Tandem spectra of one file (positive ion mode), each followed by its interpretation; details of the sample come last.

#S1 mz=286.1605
mz 72.0445 abund 3
mz 81.0331 abund 18 "C5H5O+"
mz 82.0657 abund 3
mz 94.0663 abund 3
mz 95.0492 abund 6 "C6H7O+"
mz 95.0719 abund 6
mz 101.0702 abund 4 "C4H9N2O+"
mz 108.0806 abund 6 "C7H10N+"
mz 110.0638 abund 4
mz 110.0963 abund 25 "C7H12N+"
mz 111.0977 abund 5
mz 112.0754 abund 4
mz 115.0874 abund 7
mz 116.0704 abund 4
mz 125.0052 abund 100 "C6H5OS+"
mz 126.0086 abund 5
mz 127.0004 abund 3
mz 138.0919 abund 4
mz 145.0426 abund 4
mz 146.0746 abund 7 "C5H12N3S+"
mz 147.0580 abund 69 "C5H11N2OS+"
mz 148.0604 abund 6
mz 149.0542 abund 4
mz 152.0577 abund 4
mz 153.0349 abund 6
mz 170.0632 abund 3
Annotation: Ion C13H24N3O2S+, likely [M+H]+ of C13H23N3O2S; structure open. Confidence 0.96. Retention time: 0.3 min.
Ranked candidates for C13H23N3O2S [M+H]+: CNC(C=O)NCCSCc1ccc(CN(C)C)o1, p=0.08; CN(C)Cc1ccc(CSCCNC(=O)N(C)C)o1 (in silico), p=0.06; other, p=0.86

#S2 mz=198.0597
mz 80.0498 abund 35 "C5H6N+"
mz 96.0453 abund 4
mz 108.0438 abund 56 "C6H6NO+"
mz 109.0519 abund 100 "C6H7NO+•"
mz 110.0550 abund 9
mz 122.9494 abund 3
mz 141.0246 abund 17 "C6H7NOS+•"
mz 158.9693 abund 6
mz 174.9862 abund 3
Annotation: Composition C9H12NO2S+; not identified further. Confidence 1.00. Retention time: 2.6 min.

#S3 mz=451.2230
mz 70.0656 abund 10 "C4H8N+"
mz 84.0804 abund 3
mz 103.0540 abund 3
mz 106.0448 abund 3
mz 110.0697 abund 6
mz 115.0850 abund 2
mz 120.0807 abund 100 "C8H10N+"
mz 121.0860 abund 11
mz 130.0662 abund 4
mz 135.0707 abund 3
mz 141.0665 abund 8 "C6H9N2O2+"
mz 159.0752 abund 5 "C6H11N2O3+"
mz 182.0840 abund 3
mz 184.0426 abund 3
mz 187.0712 abund 7 "C7H11N2O4+"
mz 187.1463 abund 4
mz 190.0883 abund 4
mz 215.1380 abund 6 "C10H19N2O3+"
mz 217.1007 abund 4
mz 233.1278 abund 3
mz 235.1054 abund 15
mz 236.1072 abund 3
mz 244.1332 abund 3
mz 249.1293 abund 4
mz 259.0763 abund 3
mz 265.1520 abund 6
mz 266.1492 abund 7 "C13H20N3O3+"
mz 267.0323 abund 3
mz 267.1574 abund 3
mz 273.0830 abund 3
mz 286.1502 abund 3
mz 287.1466 abund 4
mz 302.1097 abund 3
mz 351.0845 abund 3
mz 369.1923 abund 3
mz 409.0716 abund 3
Annotation: Ion C21H31N4O7+, likely [M+H]+ of C21H30N4O7; structure open. Confidence 0.93. Retention time: 2.9 min.
Ranked candidates for C21H30N4O7 [M+H]+: CC(N)C(=O)NC(CC(=O)O)C(=O)NC(Cc1ccccc1)C(=O)NC(C(=O)O)C(C)C (in silico), p=0.18; other, p=0.82

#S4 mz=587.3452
mz 70.0654 abund 7 "C4H8N+"
mz 72.0804 abund 11 "C4H10N+"
mz 84.0443 abund 12 "C4H6NO+"
mz 86.0960 abund 9 "C5H12N+"
mz 101.0708 abund 62 "C4H9N2O+"
mz 102.0567 abund 5
mz 118.0853 abund 19 "C5H12NO2+"
mz 129.0656 abund 10 "C5H9N2O2+"
mz 147.0780 abund 10
mz 156.1045 abund 5
mz 183.1138 abund 37
mz 187.1055 abund 4
mz 196.1436 abund 4 "C10H18N3O+"
mz 197.1277 abund 34 "C10H17N2O2+"
mz 201.1237 abund 100 "C9H17N2O3+"
mz 211.1077 abund 39 "C10H15N2O3+"
mz 212.1084 abund 5
mz 214.1551 abund 42 "C10H20N3O2+"
mz 225.1218 abund 7
mz 226.1181 abund 5 "C10H16N3O3+"
mz 228.1353 abund 29
mz 229.1183 abund 17
mz 231.1701 abund 6 "C11H23N2O3+"
mz 242.1488 abund 13 "C11H20N3O3+"
mz 246.1443 abund 8 "C10H20N3O4+"
mz 256.1280 abund 4 "C11H18N3O4+"
mz 311.1702 abund 8
mz 329.1815 abund 5
mz 339.1660 abund 59
mz 340.1699 abund 12
mz 341.2169 abund 22
mz 357.1761 abund 62 "C15H25N4O6+"
mz 358.1718 abund 6 "C14H24N5O6+"
mz 359.2276 abund 9 "C16H31N4O5+"
mz 371.1905 abund 5 "C16H27N4O6+"
mz 470.2643 abund 14 "C24H34N6O4+•"
Annotation: Ion C26H47N6O9+, likely [M+H]+ of C26H46N6O9; structure open. Confidence 0.95. Retention time: 3.2 min.

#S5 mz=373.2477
mz 58.9601 abund 2
mz 84.0806 abund 5 "C5H10N+"
mz 86.0960 abund 100 "C5H12N+"
mz 87.1000 abund 6
mz 110.0705 abund 7 "C5H8N3+"
mz 120.0805 abund 3
mz 130.0647 abund 5 "C9H8N+"
mz 130.0898 abund 2
mz 132.0789 abund 6
mz 132.1016 abund 22 "C6H14NO2+"
mz 143.1168 abund 17 "C7H15N2O+"
mz 156.0751 abund 3
mz 157.1333 abund 35 "C8H17N2O+"
mz 158.0967 abund 2
mz 159.0909 abund 8 "C10H11N2+"
mz 170.0586 abund 7
mz 171.1131 abund 5 "C8H15N2O2+"
mz 182.0699 abund 2
mz 185.1074 abund 4 "C12H13N2+"
mz 185.1258 abund 4
mz 189.1227 abund 5 "C8H17N2O3+"
mz 197.1283 abund 4 "C10H17N2O2+"
mz 210.0851 abund 2
mz 217.0411 abund 4
mz 223.0771 abund 2
mz 229.9235 abund 2
mz 246.1290 abund 5
mz 269.0787 abund 8
mz 270.0823 abund 2
mz 312.1904 abund 3
Annotation: Ion C17H33N4O5+, likely [M+H]+ of C17H32N4O5; structure open. Class: Polypeptides. Confidence 0.92. Retention time: 3.2 min.

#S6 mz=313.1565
mz 79.0549 abund 5 "C6H7+"
mz 84.0815 abund 4 "C5H10N+"
mz 84.9606 abund 4
mz 91.0551 abund 13
mz 97.9896 abund 4
mz 103.0539 abund 18 "C8H7+"
mz 120.0802 abund 100 "C8H10N+"
mz 121.0808 abund 4
mz 124.0753 abund 8 "C7H10NO+"
mz 130.0634 abund 7
mz 132.9953 abund 28
mz 134.0030 abund 6
mz 134.0936 abund 5
mz 135.0737 abund 4
mz 144.0796 abund 4 "C10H10N+"
mz 149.0125 abund 4
mz 151.0068 abund 24
mz 151.0601 abund 6
mz 152.0128 abund 4
mz 163.0087 abund 8
mz 165.9943 abund 4
mz 169.0172 abund 21
mz 171.0908 abund 6 "C11H11N2+"
mz 175.0694 abund 4
mz 179.0022 abund 5
mz 180.0088 abund 7
mz 180.0986 abund 4
mz 181.0220 abund 6
mz 187.0288 abund 6
mz 193.0173 abund 9
mz 197.0098 abund 4
mz 205.0383 abund 5
mz 211.9977 abund 4
mz 217.0235 abund 4
mz 220.0297 abund 4
mz 229.0397 abund 9
Annotation: Ion C18H21N2O3+, likely [M+H]+ of C18H20N2O3; structure open. Confidence 0.90. Retention time: 3.2 min.
Ranked candidates for C18H20N2O3 [M+H]+: Phe-Phe, NC(Cc1ccccc1)C(=O)NC(Cc1ccccc1)C(=O)O, p=0.23; other, p=0.77

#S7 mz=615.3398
mz 70.0649 abund 23 "C4H8N+"
mz 86.0961 abund 12 "C5H12N+"
mz 157.0960 abund 19 "C7H13N2O2+"
mz 167.0814 abund 38 "C8H11N2O2+"
mz 168.0836 abund 5
mz 173.1282 abund 10 "C8H17N2O2+"
mz 183.1152 abund 6
mz 185.0918 abund 52 "C8H13N2O3+"
mz 186.0955 abund 5
mz 201.1233 abund 42 "C9H17N2O3+"
mz 202.1243 abund 6
mz 203.1390 abund 18 "C9H19N2O3+"
mz 229.1205 abund 8
mz 252.1730 abund 4
mz 270.1802 abund 6 "C13H24N3O3+"
mz 271.1829 abund 2
mz 280.1649 abund 49 "C14H22N3O3+"
mz 281.1689 abund 5
mz 290.1707 abund 10 "C12H24N3O5+"
mz 292.0938 abund 2
mz 298.1765 abund 22 "C14H24N3O4+"
mz 299.1771 abund 7
mz 300.1528 abund 2
mz 316.1901 abund 3
mz 326.1720 abund 7
mz 369.2117 abund 12
mz 387.2234 abund 100
mz 388.2256 abund 20
mz 389.2281 abund 3
mz 395.1931 abund 11
mz 413.1994 abund 7
mz 480.2766 abund 4
mz 481.2819 abund 2
mz 499.3024 abund 2
mz 508.2757 abund 9 "C24H38N5O7+"
mz 526.2894 abund 2
Annotation: Ion C27H47N6O10+, likely [M+H]+ of C27H46N6O10; structure open. Class: Polypeptides. Confidence 0.98. Retention time: 3.3 min.

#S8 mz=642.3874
mz 70.0651 abund 8 "C4H8N+"
mz 86.0944 abund 14
mz 187.1073 abund 100 "C8H15N2O3+"
mz 197.1253 abund 11
mz 213.1221 abund 10 "C10H17N2O3+"
mz 214.1549 abund 28 "C10H20N3O2+"
mz 215.1622 abund 8
mz 224.1414 abund 12
mz 225.1242 abund 30
mz 229.1565 abund 7
mz 242.1498 abund 67 "C11H20N3O3+"
mz 243.1453 abund 7 "C10H19N4O3+"
mz 281.1604 abund 6 "C13H21N4O3+"
mz 299.1616 abund 7 "C15H19N6O+"
mz 300.1924 abund 7
mz 307.1751 abund 9
mz 308.1660 abund 13 "C9H22N7O5+"
mz 325.1859 abund 70
mz 326.1721 abund 28 "C16H20N7O+"
mz 343.1965 abund 79
mz 344.2068 abund 14
mz 393.2507 abund 7
mz 410.2736 abund 13
mz 420.2661 abund 10
mz 421.2377 abund 8
mz 428.2824 abund 13
mz 438.2712 abund 42 "C21H36N5O5+"
mz 439.2791 abund 6 "C23H39N2O6+"
mz 456.2834 abund 37 "C26H38N3O4+"
mz 457.2816 abund 11
mz 483.2151 abund 6
mz 569.2511 abund 10
mz 602.0192 abund 12
mz 624.3715 abund 10 "C29H50N7O8+"
mz 639.3581 abund 6
mz 642.3836 abund 12 "C29H52N7O9+ precursor"
Annotation: Ion C29H52N7O9+, likely [M+H]+ of C29H51N7O9; structure open. Confidence 0.93. Retention time: 3.3 min.

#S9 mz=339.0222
mz 79.9801 abund 10
mz 84.0809 abund 4
mz 124.0746 abund 9
mz 136.0754 abund 43
mz 148.0388 abund 5 "C8H6NO2+"
mz 151.0529 abund 4
mz 152.0628 abund 9
mz 161.0145 abund 9 "C10H6Cl+"
mz 164.0705 abund 47
mz 165.0747 abund 7
mz 167.0483 abund 5
mz 182.0818 abund 5
mz 185.0141 abund 18
mz 189.0124 abund 7
mz 191.0062 abund 8
mz 195.0685 abund 5
mz 203.0251 abund 4 "C12H8ClO+"
mz 207.0440 abund 7
mz 213.0110 abund 23
mz 214.0182 abund 6
mz 215.0070 abund 6
mz 223.0636 abund 10 "C11H12ClN2O+"
mz 231.0197 abund 9 "C13H8ClO2+"
mz 241.0049 abund 73
mz 242.0110 abund 11
mz 243.0200 abund 100 "C14H8ClO2+"
mz 244.0229 abund 10
mz 245.0163 abund 26
mz 259.0154 abund 14
mz 260.0233 abund 5
mz 261.0110 abund 4
mz 304.9664 abund 9
mz 306.9638 abund 5
mz 321.9937 abund 52 "C14H9ClNO4S+"
mz 322.9933 abund 5
mz 323.9915 abund 22
Annotation: Formula C14H11ClN2O4S, ion [M+H]+. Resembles chlorthalidone (NS(=O)(=O)c1cc(C2(O)NC(=O)c3ccccc32)ccc1Cl) but not peak for peak; possibly an isomer. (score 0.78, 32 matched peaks). Retention time: 3.5 min.

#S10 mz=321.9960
mz 79.9793 abund 21
mz 108.0825 abund 14
mz 130.0287 abund 12
mz 136.0766 abund 10
mz 139.0547 abund 17 "C11H7+"
mz 148.0388 abund 10 "C8H6NO2+"
mz 150.0458 abund 35
mz 151.0531 abund 12 "C12H7+"
mz 152.0609 abund 62 "C12H8+•"
mz 153.0316 abund 11
mz 153.0635 abund 17
mz 161.0158 abund 30 "C10H6Cl+"
mz 167.0488 abund 10 "C12H7O+"
mz 168.0574 abund 18 "C12H8O+•"
mz 177.0565 abund 34 "C13H7N+•"
mz 179.0499 abund 15
mz 182.0340 abund 15
mz 185.0151 abund 42 "C12H6Cl+"
mz 186.0226 abund 20 "C12H7Cl+•"
mz 189.0132 abund 26
mz 191.0110 abund 10
mz 195.0401 abund 16
mz 196.0529 abund 11
mz 207.0448 abund 13
mz 213.0135 abund 33
mz 214.0201 abund 21
mz 215.0096 abund 15
mz 223.0637 abund 11
mz 230.0951 abund 57
mz 231.0203 abund 22 "C13H8ClO2+"
mz 240.0218 abund 16 "C14H7ClNO+"
mz 241.0101 abund 43
mz 243.0196 abund 100 "C14H8ClO2+"
mz 244.0285 abund 15 "C14H9ClO2+•"
mz 245.0180 abund 30
mz 259.0159 abund 12 "C14H8ClO3+"
Annotation: Ion C14H9ClNO4S+, likely [M+H]+ of C14H8ClNO4S; structure open. Confidence 0.95. Retention time: 3.5 min.
Ranked candidates: NS(=O)(=O)c1cc2c(cc1Cl)C(=O)c1ccccc1C2=O as [M+H]+ (in silico), p=0.17; 2-(4-chloro-3-sulfamoylbenzoyl)benzoic acid, NS(=O)(=O)c1cc(C(=O)c2ccccc2C(=O)O)ccc1Cl as [M+H-H2O]+, p=0.03; other, p=0.80

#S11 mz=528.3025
mz 70.0645 abund 7 "C4H8N+"
mz 86.0962 abund 8 "C5H12N+"
mz 104.0497 abund 3
mz 110.0733 abund 3
mz 120.0807 abund 4 "C8H10N+"
mz 124.0738 abund 4
mz 128.0704 abund 10 "C6H10NO2+"
mz 136.0747 abund 3
mz 140.0147 abund 5
mz 143.1181 abund 3
mz 159.0923 abund 3
mz 166.0860 abund 6 "C9H12NO2+"
mz 180.1015 abund 14 "C10H14NO2+"
mz 181.1042 abund 4
mz 187.1048 abund 3
mz 187.1445 abund 3
mz 201.1239 abund 3
mz 215.1412 abund 6
mz 223.0704 abund 3
mz 229.0401 abund 3
mz 229.1564 abund 11
mz 235.1096 abund 3
mz 237.1517 abund 3
mz 298.1669 abund 3
mz 303.1691 abund 3
mz 412.3215 abund 100 "C24H46NO2S+"
mz 413.3222 abund 29
mz 414.3293 abund 6
mz 430.3333 abund 12
mz 431.3315 abund 7
mz 505.1778 abund 4
mz 510.2905 abund 51
mz 511.2926 abund 14
mz 512.2938 abund 6
mz 525.2737 abund 3
mz 526.1760 abund 4
Annotation: Ion C27H46NO7S+, likely [M+H]+ of C27H45NO7S; structure open. Class: Steroids and steroid derivatives. Confidence 0.91. Retention time: 3.6 min.

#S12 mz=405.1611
mz 181.0662 abund 9
mz 182.0726 abund 58 "C10H13ClN+"
mz 183.0765 abund 7
mz 199.0314 abund 4
mz 217.0413 abund 100 "C13H10ClO+"
mz 218.0455 abund 15
mz 219.0390 abund 29 "C10H7N2O4+"
mz 220.0433 abund 4
mz 227.0354 abund 4
Annotation: Ion C21H26ClN2O4+, likely [M+H]+ of C21H25ClN2O4; structure open. Class: Benzene and substituted derivatives. Confidence 0.98. Retention time: 4.1 min.
Ranked candidates for C21H25ClN2O4 [M+H]+: O=C(O)COCCN1CCN(C(c2ccc(Cl)cc2)c2cccc(O)c2)CC1 (in silico), p=0.14; O=C(O)COCCN1CCN(C(c2ccccc2)c2ccc(Cl)c(O)c2)CC1 (in silico), p=0.08; other, p=0.78

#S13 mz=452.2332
mz 153.0694 abund 5 "C12H9+"
mz 178.0771 abund 9
mz 179.0828 abund 4
mz 180.0807 abund 27 "C13H10N+"
mz 181.0842 abund 5
mz 190.0650 abund 20 "C14H8N+"
mz 191.0706 abund 6
mz 192.0694 abund 6
mz 205.0769 abund 3
mz 206.0839 abund 15 "C14H10N2+•"
mz 207.0916 abund 100 "C14H11N2+"
mz 208.0947 abund 17
mz 235.0977 abund 27 "C14H11N4+ (*Cc1ccc(-c2ccccc2-c2nn[nH]n2)cc1)"
mz 236.1004 abund 6
Annotation: [M+H]+ of Valeryl-4-hydroxyvalsartan (C24H29N5O4); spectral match. CC(O)CCC(=O)N(Cc1ccc(-c2ccccc2-c2nn[nH]n2)cc1)C(C(=O)O)C(C)C. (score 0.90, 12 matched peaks). Retention time: 4.4 min.

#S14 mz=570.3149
mz 119.0862 abund 5 "C9H11+"
mz 121.0642 abund 4
mz 161.0957 abund 4 "C11H13O+"
mz 173.1344 abund 6
mz 180.1006 abund 7 "C10H14NO2+"
mz 255.2100 abund 29 "C19H27+"
mz 256.2171 abund 8
mz 322.1680 abund 5 "C14H28NO5S+"
mz 353.1775 abund 28 "C19H29O4S+"
mz 354.1841 abund 8
mz 365.2852 abund 22 "C23H41OS+"
mz 366.2876 abund 6
mz 394.3103 abund 25 "C27H40NO+"
mz 395.3156 abund 13 "C24H43O4+"
mz 396.3159 abund 3
mz 412.3209 abund 100 "C27H42NO2+"
mz 413.3255 abund 26
mz 414.3292 abund 5
mz 430.3303 abund 19 "C27H44NO3+"
mz 431.3295 abund 3
mz 445.2318 abund 5
mz 447.2491 abund 4
mz 454.3298 abund 19 "C26H46O6+•"
mz 455.3379 abund 9 "C26H47O6+"
mz 463.2532 abund 21 "C25H37NO7+•"
mz 464.2589 abund 4
mz 472.3397 abund 32 "C29H46NO4+"
mz 473.3426 abund 10
mz 481.2625 abund 4
mz 490.3539 abund 5 "C29H48NO5+"
mz 492.2790 abund 17 "C27H42NO5S+"
mz 510.2883 abund 48 "C27H44NO6S+"
mz 511.2941 abund 13
mz 512.2939 abund 8
mz 552.2888 abund 7
mz 570.3097 abund 52 "C29H48NO8S+ precursor"
Annotation: Ion C29H48NO8S+, likely [M+H]+ of C29H47NO8S; structure open. Confidence 0.92. Retention time: 4.5 min.

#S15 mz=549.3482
mz 122.0940 abund 2
mz 124.0761 abund 2
mz 126.0905 abund 3
mz 166.0865 abund 6 "C9H12NO2+"
mz 180.1001 abund 3
mz 299.1739 abund 22 "C18H23N2O2+"
mz 300.1793 abund 16 "C13H24N4O4+•"
mz 301.1892 abund 82 "C18H25N2O2+"
mz 302.1925 abund 19
mz 421.0360 abund 2
mz 424.2571 abund 100 "C25H34N3O3+"
mz 425.2610 abund 32
mz 426.2732 abund 75 "C25H36N3O3+"
mz 427.2765 abund 17
mz 428.2807 abund 2
mz 547.3221 abund 4
mz 547.3828 abund 5
mz 549.3409 abund 75 "C32H45N4O4+ precursor"
Annotation: Ion C32H45N4O4+, likely [M+H]+ of C32H44N4O4; structure open. Confidence 0.96. Retention time: 4.5 min.

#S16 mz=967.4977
mz 357.2806 abund 12 "C21H41O2S+"
mz 358.2845 abund 5
mz 379.2597 abund 11 "C24H36NaO2+"
mz 380.2625 abund 3
mz 397.2717 abund 100
mz 398.2761 abund 25
mz 399.2782 abund 4
mz 415.2823 abund 34
mz 416.2858 abund 8
mz 493.1978 abund 3
mz 511.2040 abund 5
mz 529.2162 abund 5
mz 530.2225 abund 3
mz 807.5776 abund 4
mz 808.5779 abund 4
Annotation: Composition C48H80NaO14S2+; not identified further. Confidence 1.00. Retention time: 4.8 min.
Ranked candidates for C24H40O7S [2M+Na]+: CC(CCC(=O)O)C1CCC2C3CCC4CC(OS(=O)(=O)O)CCC4(C)C3CC(O)C12C, p=0.30; Ursodeoxycholic acid 3-sulfate, CC(CCC(=O)O)C1CCC2C3C(O)CC4CC(OS(=O)(=O)O)CCC4(C)C3CCC12C, p=0.05; other, p=0.65

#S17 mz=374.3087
mz 81.0692 abund 14 "C6H9+"
mz 95.0845 abund 42 "C7H11+"
mz 105.0691 abund 32 "C8H9+"
mz 107.0853 abund 38 "C8H11+"
mz 109.1009 abund 26 "C8H13+"
mz 119.0853 abund 24 "C9H11+"
mz 121.1018 abund 29 "C9H13+"
mz 133.1008 abund 31 "C10H13+"
mz 135.1159 abund 33 "C10H15+"
mz 145.1021 abund 12
mz 147.1167 abund 45 "C11H15+"
mz 149.1329 abund 30 "C11H17+"
mz 159.1168 abund 13 "C12H15+"
mz 161.1311 abund 45
mz 163.1478 abund 26 "C12H19+"
mz 173.1322 abund 13 "C13H17+"
mz 175.1479 abund 12 "C13H19+"
mz 181.1216 abund 11 "C11H17O2+"
mz 187.1509 abund 14
mz 189.1647 abund 22
mz 195.1375 abund 13 "C12H19O2+"
mz 201.1622 abund 18
mz 207.1383 abund 15 "C13H19O2+"
mz 211.1494 abund 14
mz 215.1793 abund 24 "C16H23+"
mz 221.1549 abund 20
mz 229.1577 abund 13 "C16H21O+"
mz 243.2111 abund 11 "C18H27+"
mz 247.1680 abund 26 "C16H23O2+"
mz 249.1816 abund 12
mz 263.1978 abund 13
mz 275.1997 abund 21 "C18H27O2+"
mz 355.2580 abund 10
mz 357.2782 abund 82 "C24H37O2+"
mz 358.2783 abund 19
mz 374.3056 abund 100 "C24H40NO2+ precursor"
Annotation: Composition C24H40NO2+; not identified further. Class: Steroids and steroid derivatives. Confidence 1.00. Retention time: 4.8 min.

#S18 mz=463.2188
mz 117.0697 abund 3
mz 196.1117 abund 12 "C14H14N+"
mz 197.1150 abund 2
mz 224.1057 abund 3
mz 252.1383 abund 100 "C17H18NO+ (*CCC(C(=O)NC)(c1ccccc1)c1ccccc1)"
mz 253.1418 abund 18
mz 463.2118 abund 2 "C28H32ClN2O2+ precursor"
Annotation: Best structure, with high confidence: desmethyl loperamide, CNC(=O)C(CCN1CCC(O)(c2ccc(Cl)cc2)CC1)(c1ccccc1)c1ccccc1 (C28H31ClN2O2, [M+H]+). Class: Benzene and substituted derivatives. Confidence 0.99. Retention time: 4.8 min.
Ranked candidates for C28H31ClN2O2 [M+H]+: desmethyl loperamide, CNC(=O)C(CCN1CCC(O)(c2ccc(Cl)cc2)CC1)(c1ccccc1)c1ccccc1, p=0.99; other, p=0.01

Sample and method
Species: Homo sapiens
MS platform: maXis
Preparation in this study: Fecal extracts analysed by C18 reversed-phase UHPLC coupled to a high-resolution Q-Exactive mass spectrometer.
Material: feces
Clinical group: Crohn's disease
Project: IBD Severity Part 2 Human Samples
Repository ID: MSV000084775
